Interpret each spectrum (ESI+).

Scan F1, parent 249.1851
{"mz_values": [57.0706, 69.0707, 81.0706, 93.0705, 95.0861, 107.0860, 109.1016, 119.0859, 121.1015, 123.0807, 133.1014, 135.1170, 137.0598, 137.0963, 147.1169, 151.1118, 161.1327, 175.1120, 175.1483, 189.0914, 189.1273, 189.1634, 193.1020, 193.1224, 203.1794, 206.1089, 207.1171, 207.1379, 213.1638, 221.1326, 221.1901, 231.1378, 231.1745, 234.1038, 234.1406, 249.1851], "intensity_values": [3, 1, 2, 2, 3, 2, 2, 2, 3, 1, 2, 2, 3, 2, 3, 3, 1, 2, 1, 2, 2, 1, 2, 28, 2, 1, 3, 1, 1, 2, 4, 1, 3, 2, 2, 100], "label": ["C4H9+ loss of C12H16O2", "C5H9+ loss of C11H16O2", "C6H9+ loss of C10H16O2", "C7H9+ loss of C9H16O2", "C7H11+ loss of C9H14O2", "C8H11+ loss of C8H14O2", "C8H13+ loss of C8H12O2", "C9H11+ loss of C7H14O2", "C9H13+ loss of C7H12O2", "C8H11O+ loss of C8H14O", "C10H13+ loss of C6H12O2", "C10H15+ loss of C6H10O2", "C8H9O2+ loss of C8H16", "C9H13O+ loss of C7H12O", "C11H15+ loss of C5H10O2", "C10H15O+ loss of C6H10O", "C12H17+ loss of C4H8O2", "C12H15O+ loss of C4H10O", "C13H19+ loss of C3H6O2", "", "C13H17O+ loss of C3H8O", "", "", "C12H17O2+ loss of C4H8", "C15H23+ loss of CH2O2", "", "", "C13H19O2+ loss of C3H6", "C16H21+ loss of 2 H2O", "", "C15H25O+ loss of CO", "", "C16H23O+ loss of H2O", "", "", "C16H25O2+ (precursor)"]}
Call: Composition C16H25O2+; not identified further. Observed at 12.0 min.

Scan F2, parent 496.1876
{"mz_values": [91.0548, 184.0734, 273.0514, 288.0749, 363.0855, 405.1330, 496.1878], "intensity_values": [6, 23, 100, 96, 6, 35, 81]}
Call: No annotation. Observed at 11.7 min.

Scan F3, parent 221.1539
{"mz_values": [81.0706, 93.0704, 95.0862, 105.0704, 107.0858, 109.0654, 109.1016, 119.0859, 121.1016, 123.0807, 133.1014, 137.0964, 139.0755, 143.0857, 147.0806, 147.1169, 151.0755, 159.1172, 161.0598, 161.0964, 161.1326, 165.0912, 175.1120, 175.1483, 177.1275, 178.0781, 179.0857, 179.1067, 185.1327, 189.0918, 193.1015, 193.1589, 203.1069, 203.1431, 206.1093, 221.1537], "intensity_values": [3, 4, 5, 4, 4, 3, 3, 10, 3, 9, 10, 4, 2, 3, 6, 6, 4, 3, 3, 10, 8, 5, 4, 20, 7, 3, 3, 3, 7, 2, 7, 7, 3, 12, 12, 100], "label": ["C6H9+ loss of C8H12O2", "C7H9+ loss of C7H12O2", "C7H11+ loss of C7H10O2", "C8H9+ loss of C6H12O2", "C8H11+ loss of C6H10O2", "C7H9O+ loss of C7H12O", "C8H13+ loss of C6H8O2", "C9H11+ loss of C5H10O2", "C9H13+ loss of C5H8O2", "C8H11O+ loss of C6H10O", "C10H13+ loss of C4H8O2", "C9H13O+ loss of C5H8O", "C8H11O2+ loss of C6H10", "C11H11+ loss of C3H10O2", "C10H11O+ loss of C4H10O", "C11H15+ loss of C3H6O2", "C9H11O2+ loss of C5H10", "C12H15+ loss of C2H6O2", "", "C11H13O+ loss of C3H8O", "C12H17+ loss of C2H4O2", "C10H13O2+ loss of C4H8", "C12H15O+ loss of C2H6O", "C13H19+ loss of CH2O2", "C12H17O+ loss of C2H4O", "", "", "C11H15O2+ loss of C3H6", "C14H17+ loss of 2 H2O", "", "", "C13H21O+ loss of CO", "", "C14H19O+ loss of H2O", "", "C14H21O2+ (precursor)"]}
Call: Composition C14H21O2+; not identified further. Observed at 11.3 min.

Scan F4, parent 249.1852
{"mz_values": [57.0707, 69.0706, 81.0705, 93.0705, 95.0861, 105.0704, 107.0860, 109.1016, 119.0858, 121.0652, 121.1015, 123.0807, 133.1014, 135.1171, 137.0962, 147.1170, 151.0754, 151.1119, 161.0963, 161.1326, 165.0912, 165.1276, 175.1120, 175.1483, 179.1432, 189.1276, 189.1639, 193.1224, 203.1796, 207.1176, 207.1381, 221.1326, 221.1902, 231.1744, 234.1407, 249.1851], "intensity_values": [10, 6, 4, 5, 5, 3, 5, 4, 5, 3, 6, 4, 7, 4, 5, 10, 6, 4, 3, 5, 13, 12, 4, 3, 3, 7, 4, 6, 10, 6, 47, 3, 6, 7, 4, 100], "label": ["C4H9+ loss of C12H16O2", "C5H9+ loss of C11H16O2", "C6H9+ loss of C10H16O2", "C7H9+ loss of C9H16O2", "C7H11+ loss of C9H14O2", "C8H9+ loss of C8H16O2", "C8H11+ loss of C8H14O2", "C8H13+ loss of C8H12O2", "C9H11+ loss of C7H14O2", "C8H9O+ loss of C8H16O", "C9H13+ loss of C7H12O2", "C8H11O+ loss of C8H14O", "C10H13+ loss of C6H12O2", "C10H15+ loss of C6H10O2", "C9H13O+ loss of C7H12O", "C11H15+ loss of C5H10O2", "C9H11O2+ loss of C7H14", "C10H15O+ loss of C6H10O", "C11H13O+ loss of C5H12O", "C12H17+ loss of C4H8O2", "C10H13O2+ loss of C6H12", "C11H17O+ loss of C5H8O", "C12H15O+ loss of C4H10O", "C13H19+ loss of C3H6O2", "C12H19O+ loss of C4H6O", "C13H17O+ loss of C3H8O", "C14H21+ loss of C2H4O2", "C12H17O2+ loss of C4H8", "C15H23+ loss of CH2O2", "", "C13H19O2+ loss of C3H6", "", "C15H25O+ loss of CO", "C16H23O+ loss of H2O", "", "C16H25O2+ (precursor)"]}
Call: Composition C16H25O2+; not identified further. Observed at 12.1 min.

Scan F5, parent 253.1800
{"mz_values": [57.0707, 71.0498, 81.0705, 85.0654, 93.0704, 95.0861, 107.0860, 109.0654, 119.0857, 123.0807, 133.1013, 137.0962, 151.1122, 169.1012, 177.1469, 179.0855, 183.1169, 189.1640, 193.1013, 197.0962, 197.1329, 207.1170, 209.1322, 210.1041, 211.1120, 211.1479, 217.1583, 225.0915, 225.1274, 225.1637, 235.1118, 235.1487, 235.1693, 238.0989, 238.1355, 253.1797], "intensity_values": [5, 3, 3, 9, 3, 4, 3, 3, 3, 8, 5, 14, 3, 4, 11, 3, 5, 3, 5, 5, 5, 5, 3, 3, 8, 6, 3, 3, 9, 5, 4, 6, 20, 3, 3, 100], "label": ["C4H9+ loss of C11H16O3", "C4H7O+ loss of C11H18O2", "C6H9+ loss of C9H16O3", "C5H9O+ loss of C10H16O2", "C7H9+ loss of C8H16O3", "C7H11+ loss of C8H14O3", "C8H11+ loss of C7H14O3", "C7H9O+ loss of C8H16O2", "C9H11+ loss of C6H14O3", "C8H11O+ loss of C7H14O2", "C10H13+ loss of C5H12O3", "C9H13O+ loss of C6H12O2", "C10H15O+ loss of C5H10O2", "C13H13+ loss of C2H12O3", "", "", "C14H15+ loss of CH10O3", "C14H21+ loss of CH2O2 + H2O", "", "", "", "", "", "", "", "", "", "", "", "", "", "", "C15H23O2+ loss of H2O", "", "", "C15H25O3+ (precursor)"]}
Call: Composition C15H25O3+; not identified further. Observed at 11.5 min.

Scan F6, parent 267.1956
{"mz_values": [71.0498, 81.0706, 93.0704, 95.0497, 95.0861, 97.0655, 107.0859, 109.1015, 119.0858, 121.1016, 123.0807, 133.1013, 147.1170, 175.1481, 183.1167, 189.1640, 193.1015, 193.1223, 197.1330, 207.1171, 207.1743, 211.1118, 211.1478, 221.1326, 223.1488, 225.0912, 225.1275, 225.1640, 235.1698, 239.1071, 239.1431, 239.2005, 249.1275, 249.1646, 249.1851, 267.1956], "intensity_values": [3, 5, 4, 6, 6, 3, 4, 3, 4, 3, 2, 4, 3, 3, 3, 2, 3, 8, 3, 6, 6, 5, 3, 3, 3, 2, 6, 3, 4, 3, 5, 3, 4, 3, 24, 100], "label": ["C4H7O+ loss of C12H20O2", "C6H9+ loss of C10H18O3", "C7H9+ loss of C9H18O3", "C6H7O+ loss of C10H20O2", "C7H11+ loss of C9H16O3", "C6H9O+ loss of C10H18O2", "C8H11+ loss of C8H16O3", "C8H13+ loss of C8H14O3", "C9H11+ loss of C7H16O3", "C9H13+ loss of C7H14O3", "C8H11O+ loss of C8H16O2", "C10H13+ loss of C6H14O3", "C11H15+ loss of C5H12O3", "C13H19+ loss of C3H8O3", "C14H15+ loss of C2H12O3", "C14H21+ loss of C2H6O3", "", "C12H17O2+ loss of C4H10O", "C15H17+ loss of CH10O3", "", "C14H23O+ loss of C2H4O2", "", "", "", "", "", "", "", "C15H23O2+ loss of CH4O", "", "", "C15H27O2+ loss of CO", "", "", "C16H25O2+ loss of H2O", "C16H27O3+ (precursor)"]}
Call: Composition C16H27O3+; not identified further. Observed at 11.8 min.

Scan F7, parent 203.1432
{"mz_values": [79.0549, 81.0705, 83.0498, 105.0704, 107.0860, 119.0859, 121.1015, 131.0857, 133.0649, 133.1014, 135.0806, 143.0857, 145.1013, 147.0806, 147.1169, 157.1014, 159.1171, 161.0963, 161.1326, 170.1090, 174.1042, 175.0757, 175.1119, 175.1484, 185.0964, 185.1326, 188.1198, 203.1434], "intensity_values": [1, 8, 6, 1, 1, 2, 3, 1, 1, 2, 1, 2, 1, 5, 2, 3, 1, 14, 1, 1, 1, 1, 4, 1, 1, 5, 2, 100], "label": ["C6H7+ loss of C8H12O", "C6H9+ loss of C8H10O", "C5H7O+ loss of C9H12", "C8H9+ loss of C6H10O", "C8H11+ loss of C6H8O", "C9H11+ loss of C5H8O", "C9H13+ loss of C5H6O", "C10H11+ loss of C4H8O", "C9H9O+ loss of C5H10", "C10H13+ loss of C4H6O", "C9H11O+ loss of C5H8", "C11H11+ loss of C3H8O", "C11H13+ loss of C3H6O", "C10H11O+ loss of C4H8", "C11H15+ loss of C3H4O", "C12H13+ loss of C2H6O", "C12H15+ loss of C2H4O", "C11H13O+ loss of C3H6", "C12H17+ loss of C2H2O", "C13H14+•", "", "", "C12H15O+ loss of C2H4", "C13H19+ loss of CO", "", "C14H17+ loss of H2O", "C13H16O+•", "C14H19O+ (precursor)"]}
Call: Composition C14H19O+; not identified further. Observed at 11.4 min.

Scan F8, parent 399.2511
{"mz_values": [55.0550, 57.0707, 82.9949, 83.0862, 85.0980, 98.9847, 101.0967, 106.0837, 143.0106, 168.1793, 199.0730, 299.1620, 303.3336, 399.2504], "intensity_values": [8, 31, 4, 22, 4, 9, 34, 4, 11, 4, 100, 55, 25, 21], "label": ["C4H7+", "C4H9+", "", "C6H11+", "", "H4O4P+", "C6H13O+", "", "C2H8O5P+", "", "C6H16O5P+", "C12H28O6P+ loss of C6H12O", "", "C18H40O7P+ (precursor)"]}
Call: C18H39O7P, seen as [M+H]+; assigned to Tri(butoxyethyl)phosphate, CCCCOCCOP(=O)(OCCOCCCC)OCCOCCCC. Observed at 12.1 min.
Ranked candidates for C18H39O7P [M+H]+: 0.95 Tri(butoxyethyl)phosphate, CCCCOCCOP(=O)(OCCOCCCC)OCCOCCCC | 0.05 none of these

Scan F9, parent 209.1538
{"mz_values": [81.0705, 83.0498, 93.0704, 95.0861, 97.0653, 107.0859, 109.1016, 121.0650, 121.1015, 125.0600, 131.0856, 135.0806, 135.1169, 139.0755, 143.0704, 145.1013, 149.0599, 149.0963, 149.1326, 153.0911, 163.1119, 163.1482, 165.0700, 166.0781, 167.0857, 167.1068, 173.1326, 177.0913, 179.0857, 180.0935, 181.1012, 191.1065, 191.1431, 194.0727, 194.1092, 209.1538], "intensity_values": [1, 1, 1, 1, 3, 2, 1, 1, 1, 6, 1, 1, 1, 2, 5, 1, 1, 3, 2, 1, 1, 1, 1, 1, 2, 1, 1, 1, 2, 1, 5, 1, 3, 1, 4, 100], "label": ["C6H9+ loss of C7H12O2", "C5H7O+ loss of C8H14O", "C7H9+ loss of C6H12O2", "C7H11+ loss of C6H10O2", "C6H9O+ loss of C7H12O", "C8H11+ loss of C5H10O2", "C8H13+ loss of C5H8O2", "C8H9O+ loss of C5H12O", "C9H13+ loss of C4H8O2", "C7H9O2+ loss of C6H12", "C10H11+ loss of C3H10O2", "C9H11O+ loss of C4H10O", "C10H15+ loss of C3H6O2", "C8H11O2+ loss of C5H10", "", "C11H13+ loss of C2H8O2", "", "C10H13O+ loss of C3H8O", "C11H17+ loss of C2H4O2", "C9H13O2+ loss of C4H8", "C11H15O+ loss of C2H6O", "C12H19+ loss of CH2O2", "", "", "", "C10H15O2+ loss of C3H6", "C13H17+ loss of 2 H2O", "", "", "", "", "", "C13H19O+ loss of H2O", "", "", "C13H21O2+ (precursor)"]}
Call: Composition C13H21O2+; not identified further. Observed at 11.4 min.

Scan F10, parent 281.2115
{"mz_values": [57.0343, 57.0706, 67.0550, 69.0706, 81.0705, 83.0862, 85.0654, 93.0705, 95.0496, 95.0861, 97.0655, 107.0860, 109.0652, 109.1017, 119.0858, 121.1014, 123.0807, 133.1013, 135.1170, 147.1168, 207.1169, 207.1382, 207.1744, 211.1120, 221.1326, 221.1902, 235.1485, 239.1069, 239.1434, 249.1487, 249.1848, 253.1223, 253.1590, 263.1435, 263.2007, 281.2115], "intensity_values": [2, 3, 2, 4, 6, 3, 4, 4, 5, 7, 2, 5, 4, 3, 3, 5, 3, 3, 3, 2, 4, 5, 3, 3, 6, 3, 4, 3, 3, 11, 3, 3, 4, 3, 33, 100], "label": ["C3H5O+", "C4H9+", "C5H7+", "C5H9+", "C6H9+", "C6H11+ loss of C11H18O3", "C5H9O+ loss of C12H20O2", "C7H9+ loss of C10H20O3", "C6H7O+ loss of C11H22O2", "C7H11+ loss of C10H18O3", "C6H9O+ loss of C11H20O2", "C8H11+ loss of C9H18O3", "C7H9O+ loss of C10H20O2", "C8H13+ loss of C9H16O3", "C9H11+ loss of C8H18O3", "C9H13+ loss of C8H16O3", "C8H11O+ loss of C9H18O2", "C10H13+ loss of C7H16O3", "C10H15+ loss of C7H14O3", "C11H15+ loss of C6H14O3", "", "C13H19O2+ loss of C4H10O", "C14H23O+ loss of C3H6O2", "", "", "C15H25O+ loss of C2H4O2", "", "", "", "", "C16H25O2+ loss of CH4O", "", "", "", "C17H27O2+ loss of H2O", "C17H29O3+ (precursor)"]}
Call: Composition C17H29O3+; not identified further. Observed at 12.1 min.

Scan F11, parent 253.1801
{"mz_values": [57.0343, 67.0550, 69.0707, 71.0499, 81.0706, 93.0705, 95.0497, 95.0861, 97.0654, 105.0704, 107.0860, 109.0653, 109.1017, 111.0445, 119.0859, 133.1013, 135.1169, 159.1170, 169.1015, 175.1487, 183.1171, 189.1642, 193.1013, 193.1590, 197.1324, 207.1170, 211.1122, 211.1484, 221.1539, 225.0911, 225.1277, 225.1641, 225.1849, 235.1123, 235.1693, 253.1803], "intensity_values": [3, 2, 2, 2, 3, 3, 7, 4, 3, 2, 3, 2, 2, 3, 3, 3, 4, 2, 2, 2, 2, 3, 2, 4, 2, 2, 3, 2, 3, 2, 3, 2, 5, 2, 24, 100], "label": ["C3H5O+ loss of C12H20O2", "C5H7+ loss of C10H18O3", "C5H9+ loss of C10H16O3", "C4H7O+ loss of C11H18O2", "C6H9+ loss of C9H16O3", "C7H9+ loss of C8H16O3", "C6H7O+ loss of C9H18O2", "C7H11+ loss of C8H14O3", "C6H9O+ loss of C9H16O2", "C8H9+ loss of C7H16O3", "C8H11+ loss of C7H14O3", "C7H9O+ loss of C8H16O2", "C8H13+ loss of C7H12O3", "C6H7O2+ loss of C9H18O", "C9H11+ loss of C6H14O3", "C10H13+ loss of C5H12O3", "C10H15+ loss of C5H10O3", "C12H15+ loss of C3H10O3", "C13H13+ loss of C2H12O3", "C13H19+ loss of C2H6O3", "C14H15+ loss of CH10O3", "C14H21+ loss of CH2O2 + H2O", "", "C13H21O+ loss of C2H4O2", "", "", "", "", "C14H21O2+ loss of CH4O", "", "", "", "C14H25O2+ loss of CO", "", "C15H23O2+ loss of H2O", "C15H25O3+ (precursor)"]}
Call: Composition C15H25O3+; not identified further. Observed at 11.4 min.

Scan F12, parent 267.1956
{"mz_values": [57.0342, 81.0705, 85.0653, 93.0705, 95.0861, 107.0861, 109.1015, 111.0445, 121.1016, 125.0600, 133.1012, 147.1170, 149.1328, 157.1015, 171.1172, 183.1171, 193.1014, 197.1325, 203.1798, 207.1170, 211.1116, 221.1326, 223.1120, 223.1483, 225.0912, 225.1276, 225.1641, 235.1692, 239.1066, 239.1435, 239.2005, 249.1271, 249.1637, 249.1851, 252.1147, 267.1958], "intensity_values": [2, 2, 2, 2, 3, 2, 2, 2, 2, 1, 2, 2, 1, 1, 1, 2, 1, 2, 2, 4, 3, 3, 2, 1, 2, 4, 2, 2, 2, 3, 5, 3, 2, 1, 1, 100], "label": ["C3H5O+", "C6H9+ loss of C10H18O3", "C5H9O+ loss of C11H18O2", "C7H9+ loss of C9H18O3", "C7H11+ loss of C9H16O3", "C8H11+ loss of C8H16O3", "C8H13+ loss of C8H14O3", "C6H7O2+ loss of C10H20O", "C9H13+ loss of C7H14O3", "C7H9O2+ loss of C9H18O", "C10H13+ loss of C6H14O3", "C11H15+ loss of C5H12O3", "C11H17+ loss of C5H10O3", "", "C13H15+ loss of C3H12O3", "C14H15+ loss of C2H12O3", "", "C15H17+ loss of CH10O3", "C15H23+ loss of CH2O2 + H2O", "", "", "", "", "", "", "", "", "C15H23O2+ loss of CH4O", "", "", "C15H27O2+ loss of CO", "", "", "C16H25O2+ loss of H2O", "", "C16H27O3+ (precursor)"]}
Call: Composition C16H27O3+; not identified further. Observed at 11.7 min.

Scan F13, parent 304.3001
{"mz_values": [58.0659, 91.0548, 212.2374, 304.3001], "intensity_values": [5, 21, 19, 100], "label": ["C3H8N+", "C7H7+", "C14H30N+ loss of C7H8", "C21H38N+ (precursor)"]}
Call: Benzododecinium, CCCCCCCCCCCC[N+](C)(C)Cc1ccccc1 or a close isomer (C21H38N, [M]+). Observed at 12.1 min.
Ranked candidates for C21H38N [M]+: 0.97 Benzododecinium, CCCCCCCCCCCC[N+](C)(C)Cc1ccccc1 | 0.03 none of these

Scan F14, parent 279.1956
{"mz_values": [67.0550, 81.0705, 93.0705, 95.0861, 97.1017, 107.0861, 109.1016, 119.0858, 121.1015, 123.1171, 125.0965, 131.0856, 133.1014, 135.0806, 137.0963, 139.0754, 145.1015, 149.0962, 153.0909, 159.1168, 167.1067, 173.1174, 215.1793, 219.0568, 219.1166, 223.1119, 223.1478, 233.1327, 233.1902, 237.1275, 251.1429, 251.2011, 261.1275, 261.1635, 261.1850, 279.1949], "intensity_values": [8, 14, 5, 13, 4, 6, 13, 5, 8, 4, 4, 4, 7, 4, 4, 6, 5, 5, 8, 4, 4, 4, 4, 4, 5, 4, 4, 5, 5, 7, 7, 4, 4, 4, 11, 100], "label": ["C5H7+", "C6H9+ loss of C11H18O3", "C7H9+ loss of C10H18O3", "C7H11+ loss of C10H16O3", "C7H13+ loss of C10H14O3", "C8H11+ loss of C9H16O3", "C8H13+ loss of C9H14O3", "C9H11+ loss of C8H16O3", "C9H13+ loss of C8H14O3", "C9H15+ loss of C8H12O3", "C8H13O+ loss of C9H14O2", "C10H11+ loss of C7H16O3", "C10H13+ loss of C7H14O3", "C9H11O+ loss of C8H16O2", "C9H13O+ loss of C8H14O2", "C8H11O2+ loss of C9H16O", "C11H13+ loss of C6H14O3", "C10H13O+ loss of C7H14O2", "C9H13O2+ loss of C8H14O", "C12H15+ loss of C5H12O3", "C10H15O2+ loss of C7H12O", "C9H17O3+ loss of C8H10", "C16H23+ loss of CH2O2 + H2O", "", "", "", "", "", "C16H25O+ loss of CH2O2", "", "", "C16H27O2+ loss of CO", "", "", "C17H25O2+ loss of H2O", "C17H27O3+ (precursor)"]}
Call: Composition C17H27O3+; not identified further. Observed at 12.2 min.

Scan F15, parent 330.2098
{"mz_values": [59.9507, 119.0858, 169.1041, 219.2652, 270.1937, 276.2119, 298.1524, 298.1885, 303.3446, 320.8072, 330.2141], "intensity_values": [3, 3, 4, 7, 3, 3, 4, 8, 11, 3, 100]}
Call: Unknown. Observed at 12.2 min.

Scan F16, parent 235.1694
{"mz_values": [57.0706, 81.0705, 91.0549, 93.0704, 95.0861, 105.0703, 107.0860, 119.0859, 121.1015, 123.0808, 133.1013, 135.0806, 135.1171, 137.0963, 147.0807, 147.1169, 151.1118, 157.1013, 161.0962, 161.1326, 175.0757, 175.1118, 175.1482, 179.1066, 189.1275, 189.1639, 192.0933, 193.1013, 199.1483, 207.1168, 207.1743, 217.1226, 217.1589, 220.0884, 220.1249, 235.1694], "intensity_values": [2, 3, 2, 5, 5, 3, 6, 5, 10, 3, 7, 3, 3, 2, 2, 3, 2, 2, 4, 3, 3, 6, 6, 6, 2, 5, 3, 7, 4, 6, 3, 2, 6, 3, 9, 100], "label": ["C4H9+ loss of C11H14O2", "C6H9+ loss of C9H14O2", "C7H7+ loss of C8H16O2", "C7H9+ loss of C8H14O2", "C7H11+ loss of C8H12O2", "C8H9+ loss of C7H14O2", "C8H11+ loss of C7H12O2", "C9H11+ loss of C6H12O2", "C9H13+ loss of C6H10O2", "C8H11O+ loss of C7H12O", "C10H13+ loss of C5H10O2", "C9H11O+ loss of C6H12O", "C10H15+ loss of C5H8O2", "C9H13O+ loss of C6H10O", "C10H11O+ loss of C5H12O", "C11H15+ loss of C4H8O2", "C10H15O+ loss of C5H8O", "C12H13+ loss of C3H10O2", "C11H13O+ loss of C4H10O", "C12H17+ loss of C3H6O2", "", "C12H15O+ loss of C3H8O", "C13H19+ loss of C2H4O2", "C11H15O2+ loss of C4H8", "C13H17O+ loss of C2H6O", "C14H21+ loss of CH2O2", "", "", "C15H19+ loss of 2 H2O", "", "C14H23O+ loss of CO", "", "C15H21O+ loss of H2O", "", "", "C15H23O2+ (precursor)"]}
Call: Composition C15H23O2+; not identified further. Observed at 11.9 min.

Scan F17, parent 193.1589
{"mz_values": [67.0549, 81.0705, 83.0497, 91.0548, 93.0704, 95.0861, 97.0653, 105.0703, 107.0859, 109.0652, 109.1016, 111.0809, 119.0859, 121.1014, 123.0807, 123.1170, 133.0650, 133.1013, 135.1170, 137.0598, 137.0962, 147.0806, 147.1170, 149.1327, 151.0755, 151.1119, 157.1013, 161.0598, 161.0957, 165.0913, 165.1278, 175.0752, 175.1118, 175.1483, 178.0777, 193.1589], "intensity_values": [1, 3, 1, 2, 3, 5, 2, 4, 4, 4, 5, 1, 7, 3, 5, 2, 4, 9, 3, 2, 7, 2, 7, 2, 2, 3, 2, 2, 1, 2, 2, 1, 4, 12, 4, 100], "label": ["C5H7+ loss of C8H14O", "C6H9+ loss of C7H12O", "C5H7O+ loss of C8H14", "C7H7+ loss of C6H14O", "C7H9+ loss of C6H12O", "C7H11+ loss of C6H10O", "C6H9O+ loss of C7H12", "C8H9+ loss of C5H12O", "C8H11+ loss of C5H10O", "C7H9O+ loss of C6H12", "C8H13+ loss of C5H8O", "C7H11O+ loss of C6H10", "C9H11+ loss of C4H10O", "C9H13+ loss of C4H8O", "C8H11O+ loss of C5H10", "C9H15+ loss of C4H6O", "", "C10H13+ loss of C3H8O", "C10H15+ loss of C3H6O", "", "C9H13O+ loss of C4H8", "", "C11H15+ loss of C2H6O", "C11H17+ loss of C2H4O", "", "C10H15O+ loss of C3H6", "", "", "", "", "C11H17O+ loss of C2H4", "", "", "C13H19+ loss of H2O", "", "C13H21O+ (precursor)"]}
Call: Composition C13H21O+; not identified further. Observed at 11.5 min.

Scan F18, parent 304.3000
{"mz_values": [58.0659, 91.0548, 212.2374, 304.3001], "intensity_values": [5, 20, 19, 100], "label": ["C3H8N+", "C7H7+", "C14H30N+ loss of C7H8", "C21H38N+ (precursor)"]}
Call: Benzododecinium, CCCCCCCCCCCC[N+](C)(C)Cc1ccccc1 or a close isomer (C21H38N, [M]+). Observed at 12.0 min.
Ranked candidates for C21H38N [M]+: 0.97 Benzododecinium, CCCCCCCCCCCC[N+](C)(C)Cc1ccccc1 | 0.03 none of these

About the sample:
Listed for the study as a whole: Synechococcus, environmental samples
Acquired on: Orbitrap QExactive HF
Preparation in this study: Solid-phase extracted DOM and algal extracts, reversed-phase LC, Orbitrap Q Exactive HF, positive mode MS2.
This injection: material: marine DOM
Title: DOM Interlab-LCMS 2021 - lab15
Keywords: DOM, Interlab Study
Accession: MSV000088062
